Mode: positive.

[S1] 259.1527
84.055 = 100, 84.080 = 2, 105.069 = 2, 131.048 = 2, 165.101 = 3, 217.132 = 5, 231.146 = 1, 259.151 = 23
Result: Ion C14H19N4O+, likely [M+H]+ of C14H18N4O; structure open. RT = 3.3 min.
Peaks:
m/z 84.055 C3H6N3+ (loss of C11H13NO)
m/z 217.132 C13H17N2O+ (loss of CH2N2)
m/z 259.151 precursor

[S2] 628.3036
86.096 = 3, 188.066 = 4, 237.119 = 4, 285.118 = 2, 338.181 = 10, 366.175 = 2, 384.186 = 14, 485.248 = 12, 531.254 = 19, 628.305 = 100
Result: Ion C33H43N5NaO6+, likely [M+Na]+ of C33H43N5O6; structure open. RT = 2.8 min.
Peaks:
m/z 86.096 C5H12N+
m/z 188.066 C9H11NNaO2+
m/z 237.119 C10H18N2NaO3+
m/z 628.305 precursor
Chance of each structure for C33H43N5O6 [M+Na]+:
CC(C)C(N)C(=O)N1CCCC1C(=O)NC(Cc1ccccc1)C(=O)NC(Cc1ccccc1)C(=O)N1CCCC1C(=O)O (in silico) 0.15
CC=C(NC(=O)C(N)C(C)CC)C(=O)NC(Cc1ccccc1)C(=O)NC(Cc1ccccc1)C(=O)N1CCCC1C(=O)O (in silico) 0.03
other 0.82

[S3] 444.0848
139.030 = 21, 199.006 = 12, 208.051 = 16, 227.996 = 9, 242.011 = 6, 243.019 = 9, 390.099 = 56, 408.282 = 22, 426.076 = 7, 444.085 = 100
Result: Unknown. RT = 5.9 min

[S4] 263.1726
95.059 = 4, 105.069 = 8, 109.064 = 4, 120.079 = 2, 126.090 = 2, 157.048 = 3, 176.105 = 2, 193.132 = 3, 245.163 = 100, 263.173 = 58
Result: The ion is C15H23N2O2+. RT = 2.8 min.
Peaks:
m/z 105.069 C8H9+ (loss of C7H14N2O2)
m/z 109.064 C7H9O+ (loss of C8H14N2O)
m/z 245.163 C15H21N2O+ (loss of H2O)
m/z 263.173 precursor

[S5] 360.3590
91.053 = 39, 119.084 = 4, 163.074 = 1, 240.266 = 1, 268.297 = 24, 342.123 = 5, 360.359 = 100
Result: [M]+ of C25H46N: Cetalkonium, CCCCCCCCCCCCCCCC[N+](C)(C)Cc1ccccc1, or an isomer much like it. Likely class: Benzene and substituted derivatives. RT = 6.2 min.
Peaks:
m/z 91.053 C7H7+
m/z 119.084 C9H11+
m/z 268.297 C18H38N+ (loss of C7H8)
m/z 360.359 precursor
Chance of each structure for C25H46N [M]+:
Cetalkonium, CCCCCCCCCCCCCCCC[N+](C)(C)Cc1ccccc1 0.97
other 0.03

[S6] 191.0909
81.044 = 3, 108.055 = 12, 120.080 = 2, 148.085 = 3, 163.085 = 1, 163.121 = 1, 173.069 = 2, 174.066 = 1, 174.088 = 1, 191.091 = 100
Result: Ion C9H11N4O+, likely [M+H]+ of C9H10N4O; structure open. RT = 0.5 min.
Peaks:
m/z 81.044 C4H5N2+ (loss of C5H6N2O)
m/z 108.055 C5H6N3+ (loss of C4H5NO)
m/z 120.080 C8H10N+ (loss of CHN3O)
m/z 148.085 C8H10N3+ (loss of HNCO)
m/z 174.066 C9H8N3O+ (loss of NH3)
m/z 191.091 precursor

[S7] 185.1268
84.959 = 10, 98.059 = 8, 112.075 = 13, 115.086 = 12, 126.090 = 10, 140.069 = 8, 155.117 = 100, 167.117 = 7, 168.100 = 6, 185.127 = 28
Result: The ion is C9H17N2O2+. RT = 0.7 min.
Peaks:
m/z 98.059 C5H8NO+ (loss of C4H9NO)
m/z 112.075 C6H10NO+ (loss of C3H7NO)
m/z 115.086 C5H11N2O+ (loss of C4H6O)
m/z 126.090 C7H12NO+ (loss of C2H5NO)
m/z 140.069 C7H10NO2+ (loss of C2H7N)
m/z 155.117 C8H15N2O+ (loss of CH2O)
m/z 167.117 C9H15N2O+ (loss of H2O)
m/z 168.100 C9H14NO2+ (loss of NH3)
m/z 185.127 precursor

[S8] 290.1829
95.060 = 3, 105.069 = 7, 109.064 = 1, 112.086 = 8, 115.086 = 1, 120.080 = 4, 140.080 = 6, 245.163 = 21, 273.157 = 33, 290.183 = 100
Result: The ion is C16H24N3O2+. RT = 2.4 min.
Peaks:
m/z 95.060 C5H7N2+ (loss of C11H17NO2)
m/z 105.069 C8H9+ (loss of C8H15N3O2)
m/z 112.086 C5H10N3+ (loss of C11H14O2)
m/z 120.080 C8H10N+ (loss of C8H14N2O2)
m/z 140.080 C6H10N3O+ (loss of C10H14O)
m/z 245.163 C15H21N2O+ (loss of CH3NO)
m/z 273.157 C16H21N2O2+ (loss of NH3)
m/z 290.183 precursor

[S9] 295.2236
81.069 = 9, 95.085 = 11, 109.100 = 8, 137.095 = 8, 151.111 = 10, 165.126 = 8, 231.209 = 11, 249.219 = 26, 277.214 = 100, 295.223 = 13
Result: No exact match. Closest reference: FA 18:2;O ([M+H]+ 297.2424), shifted by -2.0157 (-H2). Likely C18H30O3, observed as [M+H]+. Reads as two fewer hydrogens (one more ring or double bond). The link is tentative. RT = 4.8 min.
Peaks:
m/z 81.069 C6H9+
m/z 95.085 C7H11+
m/z 109.100 C8H13+ (loss of C10H18O3)
m/z 137.095 C9H13O+ (loss of C9H18O2)
m/z 151.111 C10H15O+ (loss of C8H16O2)
m/z 165.126 C11H17O+ (loss of C7H14O2)
m/z 231.209 C17H27+ (loss of CH2O2 + H2O)
m/z 249.219 C17H29O+ (loss of CH2O2)
m/z 277.214 C18H29O2+ (loss of H2O)
m/z 295.223 precursor

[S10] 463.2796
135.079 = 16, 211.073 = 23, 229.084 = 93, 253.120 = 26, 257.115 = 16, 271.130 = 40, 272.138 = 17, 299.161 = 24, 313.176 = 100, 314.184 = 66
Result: Ion C30H39O4+, likely [M+H]+ of C30H38O4; structure open. RT = 6.4 min.
Peaks:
m/z 135.079 C9H11O+
m/z 211.073 C14H11O2+
m/z 229.084 C14H13O3+
m/z 253.120 C17H17O2+
m/z 257.115 C16H17O3+
m/z 271.130 C17H19O3+ (loss of C13H20O)
m/z 272.138 C17H20O3+•
m/z 299.161 C19H23O3+ (loss of C11H16O)
m/z 313.176 C20H25O3+ (loss of C10H14O)
m/z 314.184 C20H26O3+•

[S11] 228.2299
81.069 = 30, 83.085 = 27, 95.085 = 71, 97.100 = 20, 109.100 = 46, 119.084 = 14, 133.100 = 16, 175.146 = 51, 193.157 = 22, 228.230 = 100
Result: Ion C14H30NO+, likely [M+H]+ of C14H29NO; structure open. RT = 3.8 min.
Peaks:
m/z 81.069 C6H9+ (loss of C8H21NO)
m/z 83.085 C6H11+ (loss of C8H19NO)
m/z 95.085 C7H11+ (loss of C7H19NO)
m/z 97.100 C7H13+ (loss of C7H17NO)
m/z 109.100 C8H13+ (loss of C6H17NO)
m/z 228.230 precursor
Chance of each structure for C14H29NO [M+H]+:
2-aminotetradec-3-en-1-ol, CCCCCCCCCCC=CC(N)CO 0.27
other 0.73

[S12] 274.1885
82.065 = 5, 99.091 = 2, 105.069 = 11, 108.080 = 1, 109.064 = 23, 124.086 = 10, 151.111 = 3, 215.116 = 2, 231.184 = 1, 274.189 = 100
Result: Tentative composition C16H24N3O+. Another ion of the same compound would help confirm this. RT = 3.1 min.
Peaks:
m/z 82.065 C5H8N+ (loss of C11H16N2O)
m/z 99.091 C5H11N2+ (loss of C11H13NO)
m/z 105.069 C8H9+ (loss of C8H15N3O)
m/z 108.080 C7H10N+ (loss of C9H14N2O)
m/z 109.064 C7H9O+ (loss of C9H15N3)
m/z 124.086 C6H10N3+ (loss of C10H14O)
m/z 151.111 C10H15O+ (loss of C6H9N3)
m/z 215.116 C13H15N2O+ (loss of C3H9N)
m/z 231.184 C15H23N2+ (loss of HNCO)
m/z 274.189 precursor

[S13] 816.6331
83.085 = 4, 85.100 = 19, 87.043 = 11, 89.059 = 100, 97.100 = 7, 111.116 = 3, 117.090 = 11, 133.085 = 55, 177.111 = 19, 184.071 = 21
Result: Ion C42H90NO13+, likely [M+NH4]+ of C42H86O13; structure open. Likely class: Organooxygen compounds. RT = 7.3 min.
Peaks:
m/z 83.085 C6H11+
m/z 85.100 C6H13+
m/z 87.043 C4H7O2+
m/z 89.059 C4H9O2+
m/z 97.100 C7H13+
m/z 117.090 C6H13O2+
m/z 133.085 C6H13O3+
m/z 177.111 C8H17O4+
m/z 184.071 C9H12O4+•
Chance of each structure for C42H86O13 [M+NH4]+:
CCCCCCCCCCCCCCCCCCOCCOCCOCCOCCOCCOCCOCCOCCOCCOCCOCCOCCO 0.30
other 0.70

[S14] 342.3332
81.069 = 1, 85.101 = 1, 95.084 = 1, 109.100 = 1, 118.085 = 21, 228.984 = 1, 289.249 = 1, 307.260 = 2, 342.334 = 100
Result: The ion is C21H44NO2+. RT = 5.8 min.
Peaks:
m/z 85.101 C6H13+
m/z 118.085 C5H12NO2+
m/z 342.334 precursor

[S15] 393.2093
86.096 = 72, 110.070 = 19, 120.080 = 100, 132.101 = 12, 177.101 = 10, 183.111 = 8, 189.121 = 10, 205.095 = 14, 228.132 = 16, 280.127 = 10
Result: Ion C19H29N4O5+, likely [M+H]+ of C19H28N4O5; structure open. RT = 2.2 min.
Peaks:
m/z 86.096 C5H12N+
m/z 110.070 C5H8N3+
m/z 120.080 C8H10N+
m/z 132.101 C6H14NO2+
m/z 177.101 C10H13N2O+
m/z 183.111 C9H15N2O2+
m/z 189.121 C8H17N2O3+
m/z 205.095 C11H13N2O2+ (loss of C8H16N2O3)
m/z 228.132 C10H18N3O3+ (loss of C9H11NO2)
m/z 280.127 C13H18N3O4+ (loss of C6H11NO)

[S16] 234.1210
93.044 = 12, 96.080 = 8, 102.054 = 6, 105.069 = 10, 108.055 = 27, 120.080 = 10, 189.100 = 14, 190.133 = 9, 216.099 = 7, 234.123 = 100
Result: The ion is C12H16N3O2+. RT = 2.8 min.
Peaks:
m/z 93.044 C5H5N2+ (loss of C7H11NO2)
m/z 96.080 C6H10N+ (loss of C6H6N2O2)
m/z 102.054 C4H8NO2+ (loss of C8H8N2)
m/z 105.069 C8H9+ (loss of C4H7N3O2)
m/z 108.055 C5H6N3+ (loss of C7H10O2)
m/z 120.080 C8H10N+ (loss of C4H6N2O2)
m/z 189.100 C11H13N2O+ (loss of CH3NO)
m/z 190.133 C11H16N3+ (loss of CO2)
m/z 234.123 precursor

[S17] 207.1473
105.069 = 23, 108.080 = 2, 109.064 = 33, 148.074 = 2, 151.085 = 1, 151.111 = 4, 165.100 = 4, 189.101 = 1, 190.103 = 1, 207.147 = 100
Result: Ion C12H19N2O+, likely [M+H]+ of C12H18N2O; structure open. RT = 2.7 min.
Peaks:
m/z 105.069 C8H9+ (loss of C4H10N2O)
m/z 108.080 C7H10N+ (loss of C5H9NO)
m/z 109.064 C7H9O+ (loss of C5H10N2)
m/z 148.074 C9H10NO+ (loss of C3H9N)
m/z 151.111 C10H15O+ (loss of C2H4N2)
m/z 165.100 C9H13N2O+ (loss of C3H6)
m/z 207.147 precursor

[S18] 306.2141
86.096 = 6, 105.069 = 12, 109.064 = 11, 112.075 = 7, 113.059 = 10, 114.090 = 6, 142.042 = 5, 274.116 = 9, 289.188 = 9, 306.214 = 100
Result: Tentative composition C17H28N3O2+. RT = 2.8 min.
Peaks:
m/z 86.096 C5H12N+
m/z 105.069 C8H9+
m/z 109.064 C7H9O+ (loss of C10H19N3O)
m/z 112.075 C6H10NO+ (loss of C11H18N2O)
m/z 113.059 C6H9O2+ (loss of C11H19N3)
m/z 114.090 C6H12NO+ (loss of C11H16N2O)
m/z 289.188 C17H25N2O2+ (loss of NH3)
m/z 306.214 precursor

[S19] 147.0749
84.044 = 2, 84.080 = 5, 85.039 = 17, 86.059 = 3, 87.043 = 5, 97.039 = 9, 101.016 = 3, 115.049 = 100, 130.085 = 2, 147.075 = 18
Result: Ion C5H11N2O3+, likely [M+H]+ of C5H10N2O3; structure open. RT = 0.4 min.
Peaks:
m/z 85.039 C3H5N2O+ (loss of C2H6O2)
m/z 97.039 C4H5N2O+ (loss of CH6O2)
m/z 115.049 C4H7N2O2+ (loss of CH4O)
m/z 147.075 precursor

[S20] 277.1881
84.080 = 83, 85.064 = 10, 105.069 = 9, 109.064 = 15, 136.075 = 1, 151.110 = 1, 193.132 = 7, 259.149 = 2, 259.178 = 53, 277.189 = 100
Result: Ion C16H25N2O2+, likely [M+H]+ of C16H24N2O2; structure open. RT = 3.1 min.
Peaks:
m/z 84.080 C5H10N+ (loss of C11H15NO2)
m/z 85.064 C5H9O+ (loss of C11H16N2O)
m/z 105.069 C8H9+ (loss of C8H16N2O2)
m/z 109.064 C7H9O+ (loss of C9H16N2O)
m/z 193.132 C11H17N2O+ (loss of C5H8O)
m/z 259.178 C16H23N2O+ (loss of H2O)
m/z 277.189 precursor

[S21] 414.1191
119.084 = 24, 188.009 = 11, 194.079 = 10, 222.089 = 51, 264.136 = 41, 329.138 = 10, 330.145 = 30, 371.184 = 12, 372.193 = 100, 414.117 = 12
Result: No annotation. RT = 5.0 min

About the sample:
Organism: Homo sapiens
Instrument: Q Exactive
Study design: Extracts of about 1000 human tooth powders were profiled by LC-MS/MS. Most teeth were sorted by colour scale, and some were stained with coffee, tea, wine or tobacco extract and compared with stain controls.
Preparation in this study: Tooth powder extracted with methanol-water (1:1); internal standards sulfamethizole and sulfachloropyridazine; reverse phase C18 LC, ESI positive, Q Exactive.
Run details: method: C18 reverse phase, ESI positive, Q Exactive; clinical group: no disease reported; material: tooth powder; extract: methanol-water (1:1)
Project: phase2 1000 teeth
Repository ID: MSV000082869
